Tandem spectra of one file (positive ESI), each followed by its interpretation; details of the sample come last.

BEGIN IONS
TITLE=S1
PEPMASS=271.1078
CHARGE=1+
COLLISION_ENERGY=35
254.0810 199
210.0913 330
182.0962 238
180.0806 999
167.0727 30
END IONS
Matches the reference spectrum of 10,11-Dihydro-10,11-dihydroxycarbamazepine. Formula C15H14N2O3, ion [M+H]+, structure NC(=O)N1c2ccccc2C(O)C(O)c2ccccc21. Compound class: Benzazepines. Elutes at 8.5 min.
Peaks:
- 254.0810 C15H12NO3+ (NH3 lost)
- 210.0913 C14H12NO+ (CH3NO2 lost)
- 182.0962 C13H12N+ (C2H3NO3 lost)
- 180.0806 C13H10N+ (C2H5NO3 lost)

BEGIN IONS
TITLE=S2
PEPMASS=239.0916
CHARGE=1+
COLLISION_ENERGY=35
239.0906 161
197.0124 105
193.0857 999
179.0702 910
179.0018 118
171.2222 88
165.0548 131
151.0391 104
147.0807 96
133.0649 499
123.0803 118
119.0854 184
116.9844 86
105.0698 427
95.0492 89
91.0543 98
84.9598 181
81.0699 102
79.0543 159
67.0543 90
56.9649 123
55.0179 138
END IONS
The ion is C12H15O5+. Confidence 1.00. Elutes at 8.5 min.
Peaks:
- 239.0906 C12H15O5+ (precursor)
- 193.0857 C11H13O3+ (CH2O2 lost)
- 179.0702 C10H11O3+ (C2H4O2 lost)
- 165.0548 C9H9O3+ (C3H6O2 lost)
- 151.0391 C8H7O3+ (C4H8O2 lost)
- 147.0807 C10H11O+ (C2H4O4 lost)
- 133.0649 C9H9O+
- 123.0803 C8H11O+
- 119.0854 C9H11+
- 105.0698 C8H9+
- 95.0492 C6H7O+
- 91.0543 C7H7+
- 81.0699 C6H9+
- 79.0543 C6H7+
- 67.0543 C5H7+
- 55.0179 C3H3O+
Possible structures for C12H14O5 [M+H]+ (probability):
- 14% 3-carboxy-4-methyl-5-propylene-2-furanpropanoic acid, CC=Cc1oc(CCC(=O)O)c(C(=O)O)c1C
- 8% CC1OC(=O)CCC12CC1CC2C(=O)OC1=O
- 8% 3,4-dimethyl-5-carboxyethyl-2-furanacrylic acid, Cc1c(C=CC(=O)O)oc(CCC(=O)O)c1C
- 5% 2-[5-(2-methylcyclopropyl)furan-2-yl]butanedioic acid, CC1CC1c1ccc(C(CC(=O)O)C(=O)O)o1
- 65% none of these

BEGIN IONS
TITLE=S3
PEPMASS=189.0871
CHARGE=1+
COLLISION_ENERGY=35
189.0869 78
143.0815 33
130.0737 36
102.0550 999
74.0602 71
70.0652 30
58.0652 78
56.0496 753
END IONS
The ion is C7H13N2O4+. Class: Carboxylic acids and derivatives. Confidence 1.00. Elutes at 8.5 min.
Peaks:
- 189.0869 C7H13N2O4+ (precursor)
- 102.0550 C4H8NO2+ (C3H5NO2 lost)
- 74.0602 C3H8NO+
- 58.0652 C3H8N+
- 56.0496 C3H6N+

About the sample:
Mass spectrometer: Thermo Orbitrap ID-X tribrid
Run type: pooled QC
Sample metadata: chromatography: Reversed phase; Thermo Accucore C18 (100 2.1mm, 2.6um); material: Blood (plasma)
Study: Metabolomics of COVID patients
